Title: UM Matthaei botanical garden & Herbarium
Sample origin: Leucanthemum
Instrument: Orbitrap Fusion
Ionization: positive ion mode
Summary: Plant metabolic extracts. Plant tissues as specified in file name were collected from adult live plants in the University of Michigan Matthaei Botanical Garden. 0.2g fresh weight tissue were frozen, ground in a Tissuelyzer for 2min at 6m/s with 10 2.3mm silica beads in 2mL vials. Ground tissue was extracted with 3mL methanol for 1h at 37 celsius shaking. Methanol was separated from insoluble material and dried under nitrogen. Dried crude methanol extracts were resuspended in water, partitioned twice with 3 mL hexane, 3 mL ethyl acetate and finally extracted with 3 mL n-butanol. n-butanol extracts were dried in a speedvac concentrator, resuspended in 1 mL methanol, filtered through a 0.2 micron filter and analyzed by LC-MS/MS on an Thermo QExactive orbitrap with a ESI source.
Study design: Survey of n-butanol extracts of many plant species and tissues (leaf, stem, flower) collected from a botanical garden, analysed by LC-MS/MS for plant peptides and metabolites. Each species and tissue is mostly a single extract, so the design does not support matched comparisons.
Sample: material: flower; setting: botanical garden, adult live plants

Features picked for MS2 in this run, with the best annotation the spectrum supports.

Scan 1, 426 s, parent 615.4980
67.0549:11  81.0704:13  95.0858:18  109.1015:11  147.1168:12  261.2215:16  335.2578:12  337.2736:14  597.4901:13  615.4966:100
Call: Ion C39H67O5+, likely [M+H]+ of C39H66O5; structure open. Estimated probability 0.91.
Assigned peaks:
  m/z 67.0549 C5H7+
  m/z 81.0704 C6H9+
  m/z 95.0858 C7H11+
  m/z 109.1015 C8H13+
  m/z 147.1168 C11H15+
  m/z 261.2215 C18H29O+
  m/z 335.2578 C21H35O3+
  m/z 337.2736 C21H37O3+
  m/z 597.4901 C39H65O4+ (loss of H2O)
  m/z 615.4966 C39H67O5+ (precursor)

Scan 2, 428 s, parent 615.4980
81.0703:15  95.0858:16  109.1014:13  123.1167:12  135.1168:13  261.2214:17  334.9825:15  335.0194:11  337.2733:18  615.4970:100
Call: Ion C39H67O5+, likely [M+H]+ of C39H66O5; structure open. Estimated probability 0.99.
Assigned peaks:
  m/z 81.0703 C6H9+
  m/z 95.0858 C7H11+
  m/z 109.1014 C8H13+
  m/z 123.1167 C9H15+
  m/z 135.1168 C10H15+
  m/z 261.2214 C18H29O+
  m/z 337.2733 C21H37O3+
  m/z 615.4970 C39H67O5+ (precursor)

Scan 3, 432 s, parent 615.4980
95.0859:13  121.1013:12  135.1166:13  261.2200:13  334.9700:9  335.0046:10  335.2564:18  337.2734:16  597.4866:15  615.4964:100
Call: Ion C39H67O5+, likely [M+H]+ of C39H66O5; structure open. Estimated probability 1.00.
Assigned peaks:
  m/z 95.0859 C7H11+
  m/z 121.1013 C9H13+
  m/z 135.1166 C10H15+
  m/z 261.2200 C18H29O+
  m/z 335.2564 C21H35O3+
  m/z 337.2734 C21H37O3+
  m/z 597.4866 C39H65O4+ (loss of H2O)
  m/z 615.4964 C39H67O5+ (precursor)

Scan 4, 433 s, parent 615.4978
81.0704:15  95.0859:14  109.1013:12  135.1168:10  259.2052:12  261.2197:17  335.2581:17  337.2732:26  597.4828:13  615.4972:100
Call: Ion C39H67O5+, likely [M+H]+ of C39H66O5; structure open. Estimated probability 0.93.
Assigned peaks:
  m/z 81.0704 C6H9+
  m/z 95.0859 C7H11+
  m/z 109.1013 C8H13+
  m/z 135.1168 C10H15+
  m/z 259.2052 C18H27O+
  m/z 261.2197 C18H29O+
  m/z 335.2581 C21H35O3+
  m/z 337.2732 C21H37O3+
  m/z 615.4972 C39H67O5+ (precursor)

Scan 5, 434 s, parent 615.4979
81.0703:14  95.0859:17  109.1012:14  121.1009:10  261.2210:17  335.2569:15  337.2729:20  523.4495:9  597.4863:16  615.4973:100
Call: Ion C39H67O5+, likely [M+H]+ of C39H66O5; structure open. Estimated probability 0.94.
Assigned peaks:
  m/z 81.0703 C6H9+
  m/z 95.0859 C7H11+
  m/z 109.1012 C8H13+
  m/z 121.1009 C9H13+
  m/z 261.2210 C18H29O+
  m/z 335.2569 C21H35O3+
  m/z 337.2729 C21H37O3+
  m/z 523.4495 C36H59O2+ (loss of C3H8O3)
  m/z 597.4863 C39H65O4+ (loss of H2O)
  m/z 615.4973 C39H67O5+ (precursor)

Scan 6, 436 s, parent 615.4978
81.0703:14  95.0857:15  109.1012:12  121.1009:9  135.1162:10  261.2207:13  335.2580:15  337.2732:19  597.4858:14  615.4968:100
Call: Ion C39H67O5+, likely [M+H]+ of C39H66O5; structure open. Estimated probability 0.96.
Assigned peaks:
  m/z 81.0703 C6H9+
  m/z 95.0857 C7H11+
  m/z 109.1012 C8H13+
  m/z 121.1009 C9H13+
  m/z 135.1162 C10H15+
  m/z 261.2207 C18H29O+
  m/z 335.2580 C21H35O3+
  m/z 337.2732 C21H37O3+
  m/z 597.4858 C39H65O4+ (loss of H2O)
  m/z 615.4968 C39H67O5+ (precursor)

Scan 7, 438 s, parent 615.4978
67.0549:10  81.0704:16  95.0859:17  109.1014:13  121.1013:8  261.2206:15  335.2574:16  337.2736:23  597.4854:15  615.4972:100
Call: Ion C39H67O5+, likely [M+H]+ of C39H66O5; structure open. Estimated probability 0.96.
Assigned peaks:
  m/z 67.0549 C5H7+
  m/z 81.0704 C6H9+
  m/z 95.0859 C7H11+
  m/z 109.1014 C8H13+
  m/z 121.1013 C9H13+
  m/z 261.2206 C18H29O+
  m/z 335.2574 C21H35O3+
  m/z 337.2736 C21H37O3+
  m/z 597.4854 C39H65O4+ (loss of H2O)
  m/z 615.4972 C39H67O5+ (precursor)

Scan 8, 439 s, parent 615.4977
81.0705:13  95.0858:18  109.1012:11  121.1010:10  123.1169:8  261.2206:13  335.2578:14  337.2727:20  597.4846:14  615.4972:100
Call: Ion C39H67O5+, likely [M+H]+ of C39H66O5; structure open. Estimated probability 0.96.
Assigned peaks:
  m/z 81.0705 C6H9+
  m/z 95.0858 C7H11+
  m/z 109.1012 C8H13+
  m/z 121.1010 C9H13+
  m/z 123.1169 C9H15+
  m/z 261.2206 C18H29O+
  m/z 335.2578 C21H35O3+
  m/z 337.2727 C21H37O3+
  m/z 597.4846 C39H65O4+ (loss of H2O)
  m/z 615.4972 C39H67O5+ (precursor)

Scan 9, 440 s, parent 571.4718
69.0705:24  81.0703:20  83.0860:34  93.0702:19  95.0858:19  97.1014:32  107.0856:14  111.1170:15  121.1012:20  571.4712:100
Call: The ion is C37H63O4+. Likely class: Glycerolipids. Estimated probability 0.99.
Assigned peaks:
  m/z 69.0705 C5H9+
  m/z 81.0703 C6H9+
  m/z 83.0860 C6H11+
  m/z 93.0702 C7H9+
  m/z 95.0858 C7H11+
  m/z 97.1014 C7H13+
  m/z 107.0856 C8H11+
  m/z 111.1170 C8H15+
  m/z 121.1012 C9H13+
  m/z 571.4712 C37H63O4+ (precursor)

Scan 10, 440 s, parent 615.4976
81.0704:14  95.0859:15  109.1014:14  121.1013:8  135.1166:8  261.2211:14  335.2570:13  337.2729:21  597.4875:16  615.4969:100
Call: Ion C39H67O5+, likely [M+H]+ of C39H66O5; structure open. Estimated probability 0.96.
Assigned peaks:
  m/z 81.0704 C6H9+
  m/z 95.0859 C7H11+
  m/z 109.1014 C8H13+
  m/z 121.1013 C9H13+
  m/z 135.1166 C10H15+
  m/z 261.2211 C18H29O+
  m/z 335.2570 C21H35O3+
  m/z 337.2729 C21H37O3+
  m/z 597.4875 C39H65O4+ (loss of H2O)
  m/z 615.4969 C39H67O5+ (precursor)

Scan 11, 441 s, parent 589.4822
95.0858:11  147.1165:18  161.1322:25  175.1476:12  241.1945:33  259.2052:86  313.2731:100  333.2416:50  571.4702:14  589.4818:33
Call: Ion C37H65O5+, likely [M+H]+ of C37H64O5; structure open. Estimated probability 0.91.
Assigned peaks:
  m/z 95.0858 C7H11+
  m/z 147.1165 C11H15+
  m/z 161.1322 C12H17+
  m/z 175.1476 C13H19+
  m/z 241.1945 C18H25+
  m/z 259.2052 C18H27O+
  m/z 313.2731 C19H37O3+
  m/z 333.2416 C21H33O3+
  m/z 571.4702 C37H63O4+ (loss of H2O)
  m/z 589.4818 C37H65O5+ (precursor)

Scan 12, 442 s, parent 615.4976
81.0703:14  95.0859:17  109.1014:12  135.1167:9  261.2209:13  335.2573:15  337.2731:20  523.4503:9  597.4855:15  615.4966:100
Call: Ion C39H67O5+, likely [M+H]+ of C39H66O5; structure open. Estimated probability 0.96.
Assigned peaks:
  m/z 81.0703 C6H9+
  m/z 95.0859 C7H11+
  m/z 109.1014 C8H13+
  m/z 135.1167 C10H15+
  m/z 261.2209 C18H29O+
  m/z 335.2573 C21H35O3+
  m/z 337.2731 C21H37O3+
  m/z 523.4503 C36H59O2+ (loss of C3H8O3)
  m/z 597.4855 C39H65O4+ (loss of H2O)
  m/z 615.4966 C39H67O5+ (precursor)

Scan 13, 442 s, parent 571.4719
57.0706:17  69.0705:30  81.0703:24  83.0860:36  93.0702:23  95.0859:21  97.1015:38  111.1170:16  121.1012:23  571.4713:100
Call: The ion is C37H63O4+. Estimated probability 0.99.
Assigned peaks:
  m/z 57.0706 C4H9+
  m/z 69.0705 C5H9+
  m/z 81.0703 C6H9+
  m/z 83.0860 C6H11+
  m/z 93.0702 C7H9+
  m/z 95.0859 C7H11+
  m/z 97.1015 C7H13+
  m/z 111.1170 C8H15+
  m/z 121.1012 C9H13+
  m/z 571.4713 C37H63O4+ (precursor)

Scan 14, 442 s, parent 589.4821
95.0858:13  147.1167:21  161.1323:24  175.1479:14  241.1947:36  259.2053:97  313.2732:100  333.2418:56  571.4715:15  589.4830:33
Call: Ion C37H65O5+, likely [M+H]+ of C37H64O5; structure open. Estimated probability 0.91.
Assigned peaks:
  m/z 95.0858 C7H11+
  m/z 147.1167 C11H15+
  m/z 161.1323 C12H17+
  m/z 175.1479 C13H19+
  m/z 241.1947 C18H25+
  m/z 259.2053 C18H27O+
  m/z 313.2732 C19H37O3+
  m/z 333.2418 C21H33O3+
  m/z 571.4715 C37H63O4+ (loss of H2O)
  m/z 589.4830 C37H65O5+ (precursor)

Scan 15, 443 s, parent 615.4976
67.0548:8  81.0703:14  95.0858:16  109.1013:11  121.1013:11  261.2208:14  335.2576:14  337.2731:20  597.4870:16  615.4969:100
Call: Ion C39H67O5+, likely [M+H]+ of C39H66O5; structure open. Estimated probability 0.96.
Assigned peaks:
  m/z 67.0548 C5H7+
  m/z 81.0703 C6H9+
  m/z 95.0858 C7H11+
  m/z 109.1013 C8H13+
  m/z 121.1013 C9H13+
  m/z 261.2208 C18H29O+
  m/z 335.2576 C21H35O3+
  m/z 337.2731 C21H37O3+
  m/z 597.4870 C39H65O4+ (loss of H2O)
  m/z 615.4969 C39H67O5+ (precursor)

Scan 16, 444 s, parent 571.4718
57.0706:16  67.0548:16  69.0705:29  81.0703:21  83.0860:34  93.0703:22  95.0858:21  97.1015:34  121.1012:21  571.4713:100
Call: The ion is C37H63O4+. Likely class: Glycerolipids. Estimated probability 0.99.
Assigned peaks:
  m/z 57.0706 C4H9+
  m/z 67.0548 C5H7+
  m/z 69.0705 C5H9+
  m/z 81.0703 C6H9+
  m/z 83.0860 C6H11+
  m/z 93.0703 C7H9+
  m/z 95.0858 C7H11+
  m/z 97.1015 C7H13+
  m/z 121.1012 C9H13+
  m/z 571.4713 C37H63O4+ (precursor)

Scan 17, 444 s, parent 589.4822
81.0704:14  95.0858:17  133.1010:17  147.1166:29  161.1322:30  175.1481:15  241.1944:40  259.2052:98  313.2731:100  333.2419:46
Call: Ion C37H65O5+, likely [M+H]+ of C37H64O5; structure open. Estimated probability 0.92.
Assigned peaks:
  m/z 81.0704 C6H9+
  m/z 95.0858 C7H11+
  m/z 133.1010 C10H13+
  m/z 147.1166 C11H15+
  m/z 161.1322 C12H17+
  m/z 175.1481 C13H19+
  m/z 241.1944 C18H25+
  m/z 259.2052 C18H27O+
  m/z 313.2731 C19H37O3+
  m/z 333.2419 C21H33O3+

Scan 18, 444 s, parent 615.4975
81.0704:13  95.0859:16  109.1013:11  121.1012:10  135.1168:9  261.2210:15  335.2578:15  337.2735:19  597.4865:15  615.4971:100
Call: Ion C39H67O5+, likely [M+H]+ of C39H66O5; structure open. Likely class: Glycerolipids. Estimated probability 0.96.
Assigned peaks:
  m/z 81.0704 C6H9+
  m/z 95.0859 C7H11+
  m/z 109.1013 C8H13+
  m/z 121.1012 C9H13+
  m/z 135.1168 C10H15+
  m/z 261.2210 C18H29O+
  m/z 335.2578 C21H35O3+
  m/z 337.2735 C21H37O3+
  m/z 597.4865 C39H65O4+ (loss of H2O)
  m/z 615.4971 C39H67O5+ (precursor)

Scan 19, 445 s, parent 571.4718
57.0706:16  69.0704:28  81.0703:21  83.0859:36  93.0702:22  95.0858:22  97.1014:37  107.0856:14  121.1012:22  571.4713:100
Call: The ion is C37H63O4+. Estimated probability 0.99.
Assigned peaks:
  m/z 57.0706 C4H9+
  m/z 69.0704 C5H9+
  m/z 81.0703 C6H9+
  m/z 83.0859 C6H11+
  m/z 93.0702 C7H9+
  m/z 95.0858 C7H11+
  m/z 97.1014 C7H13+
  m/z 107.0856 C8H11+
  m/z 121.1012 C9H13+
  m/z 571.4713 C37H63O4+ (precursor)

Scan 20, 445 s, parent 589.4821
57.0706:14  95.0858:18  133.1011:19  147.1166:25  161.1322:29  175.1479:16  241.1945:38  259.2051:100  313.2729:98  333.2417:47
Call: Ion C37H65O5+, likely [M+H]+ of C37H64O5; structure open. Estimated probability 0.92.
Assigned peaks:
  m/z 57.0706 C4H9+
  m/z 95.0858 C7H11+
  m/z 133.1011 C10H13+
  m/z 147.1166 C11H15+
  m/z 161.1322 C12H17+
  m/z 175.1479 C13H19+
  m/z 241.1945 C18H25+
  m/z 259.2051 C18H27O+
  m/z 313.2729 C19H37O3+
  m/z 333.2417 C21H33O3+

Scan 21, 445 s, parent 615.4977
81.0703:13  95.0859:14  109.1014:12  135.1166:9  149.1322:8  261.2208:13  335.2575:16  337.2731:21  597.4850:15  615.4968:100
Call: Ion C39H67O5+, likely [M+H]+ of C39H66O5; structure open. Likely class: Glycerolipids. Estimated probability 0.96.
Assigned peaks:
  m/z 81.0703 C6H9+
  m/z 95.0859 C7H11+
  m/z 109.1014 C8H13+
  m/z 135.1166 C10H15+
  m/z 149.1322 C11H17+
  m/z 261.2208 C18H29O+
  m/z 335.2575 C21H35O3+
  m/z 337.2731 C21H37O3+
  m/z 597.4850 C39H65O4+ (loss of H2O)
  m/z 615.4968 C39H67O5+ (precursor)

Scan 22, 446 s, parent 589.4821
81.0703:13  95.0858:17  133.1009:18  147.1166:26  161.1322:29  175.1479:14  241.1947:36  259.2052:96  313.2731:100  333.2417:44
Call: Ion C37H65O5+, likely [M+H]+ of C37H64O5; structure open. Estimated probability 0.92.
Assigned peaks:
  m/z 81.0703 C6H9+
  m/z 95.0858 C7H11+
  m/z 133.1009 C10H13+
  m/z 147.1166 C11H15+
  m/z 161.1322 C12H17+
  m/z 175.1479 C13H19+
  m/z 241.1947 C18H25+
  m/z 259.2052 C18H27O+
  m/z 313.2731 C19H37O3+
  m/z 333.2417 C21H33O3+

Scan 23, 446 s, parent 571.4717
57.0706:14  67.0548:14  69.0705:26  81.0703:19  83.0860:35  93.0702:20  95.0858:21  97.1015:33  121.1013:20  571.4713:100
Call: The ion is C37H63O4+. Estimated probability 0.99.
Assigned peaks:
  m/z 57.0706 C4H9+
  m/z 67.0548 C5H7+
  m/z 69.0705 C5H9+
  m/z 81.0703 C6H9+
  m/z 83.0860 C6H11+
  m/z 93.0702 C7H9+
  m/z 95.0858 C7H11+
  m/z 97.1015 C7H13+
  m/z 121.1013 C9H13+
  m/z 571.4713 C37H63O4+ (precursor)

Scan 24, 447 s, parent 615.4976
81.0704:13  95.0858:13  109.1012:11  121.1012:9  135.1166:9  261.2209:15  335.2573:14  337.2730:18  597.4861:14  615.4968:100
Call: Tentative composition C39H67O5+.
Assigned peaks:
  m/z 81.0704 C6H9+
  m/z 95.0858 C7H11+
  m/z 109.1012 C8H13+
  m/z 121.1012 C9H13+
  m/z 135.1166 C10H15+
  m/z 261.2209 C18H29O+
  m/z 335.2573 C21H35O3+
  m/z 337.2730 C21H37O3+
  m/z 597.4861 C39H65O4+ (loss of H2O)
  m/z 615.4968 C39H67O5+ (precursor)

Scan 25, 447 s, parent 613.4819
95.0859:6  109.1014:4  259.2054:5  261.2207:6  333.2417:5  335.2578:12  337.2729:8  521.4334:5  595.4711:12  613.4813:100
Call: Ion C39H65O5+, likely [M+H]+ of C39H64O5; structure open. Likely class: Glycerolipids. Estimated probability 0.96.
Assigned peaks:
  m/z 95.0859 C7H11+
  m/z 109.1014 C8H13+
  m/z 259.2054 C18H27O+
  m/z 261.2207 C18H29O+
  m/z 333.2417 C21H33O3+
  m/z 335.2578 C21H35O3+
  m/z 337.2729 C21H37O3+
  m/z 521.4334 C36H57O2+ (loss of C3H8O3)
  m/z 595.4711 C39H63O4+ (loss of H2O)
  m/z 613.4813 C39H65O5+ (precursor)

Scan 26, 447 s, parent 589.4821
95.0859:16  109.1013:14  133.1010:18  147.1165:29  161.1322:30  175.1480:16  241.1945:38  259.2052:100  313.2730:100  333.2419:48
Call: Ion C37H65O5+, likely [M+H]+ of C37H64O5; structure open. Estimated probability 0.92.
Assigned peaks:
  m/z 95.0859 C7H11+
  m/z 109.1013 C8H13+
  m/z 133.1010 C10H13+
  m/z 147.1165 C11H15+
  m/z 161.1322 C12H17+
  m/z 175.1480 C13H19+
  m/z 241.1945 C18H25+
  m/z 259.2052 C18H27O+
  m/z 313.2730 C19H37O3+
  m/z 333.2419 C21H33O3+

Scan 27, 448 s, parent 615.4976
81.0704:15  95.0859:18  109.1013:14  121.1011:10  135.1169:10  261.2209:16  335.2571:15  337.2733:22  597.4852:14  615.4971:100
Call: Ion C39H67O5+, likely [M+H]+ of C39H66O5; structure open. Estimated probability 0.95.
Assigned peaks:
  m/z 81.0704 C6H9+
  m/z 95.0859 C7H11+
  m/z 109.1013 C8H13+
  m/z 121.1011 C9H13+
  m/z 135.1169 C10H15+
  m/z 261.2209 C18H29O+
  m/z 335.2571 C21H35O3+
  m/z 337.2733 C21H37O3+
  m/z 597.4852 C39H65O4+ (loss of H2O)
  m/z 615.4971 C39H67O5+ (precursor)

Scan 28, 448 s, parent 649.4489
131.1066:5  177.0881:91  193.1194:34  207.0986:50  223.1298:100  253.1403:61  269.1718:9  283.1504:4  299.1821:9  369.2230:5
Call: Not annotated.

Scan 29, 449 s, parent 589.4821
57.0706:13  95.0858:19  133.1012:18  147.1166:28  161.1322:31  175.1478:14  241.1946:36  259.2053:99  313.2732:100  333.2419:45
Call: Ion C37H65O5+, likely [M+H]+ of C37H64O5; structure open. Likely class: Glycerolipids. Estimated probability 0.92.
Assigned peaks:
  m/z 57.0706 C4H9+
  m/z 95.0858 C7H11+
  m/z 133.1012 C10H13+
  m/z 147.1166 C11H15+
  m/z 161.1322 C12H17+
  m/z 175.1478 C13H19+
  m/z 241.1946 C18H25+
  m/z 259.2053 C18H27O+
  m/z 313.2732 C19H37O3+
  m/z 333.2419 C21H33O3+

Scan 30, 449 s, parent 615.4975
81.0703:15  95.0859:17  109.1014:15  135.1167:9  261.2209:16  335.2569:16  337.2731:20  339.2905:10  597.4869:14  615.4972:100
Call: Ion C39H67O5+, likely [M+H]+ of C39H66O5; structure open. Estimated probability 0.96.
Assigned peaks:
  m/z 81.0703 C6H9+
  m/z 95.0859 C7H11+
  m/z 109.1014 C8H13+
  m/z 135.1167 C10H15+
  m/z 261.2209 C18H29O+
  m/z 335.2569 C21H35O3+
  m/z 337.2731 C21H37O3+
  m/z 339.2905 C21H39O3+
  m/z 597.4869 C39H65O4+ (loss of H2O)
  m/z 615.4972 C39H67O5+ (precursor)
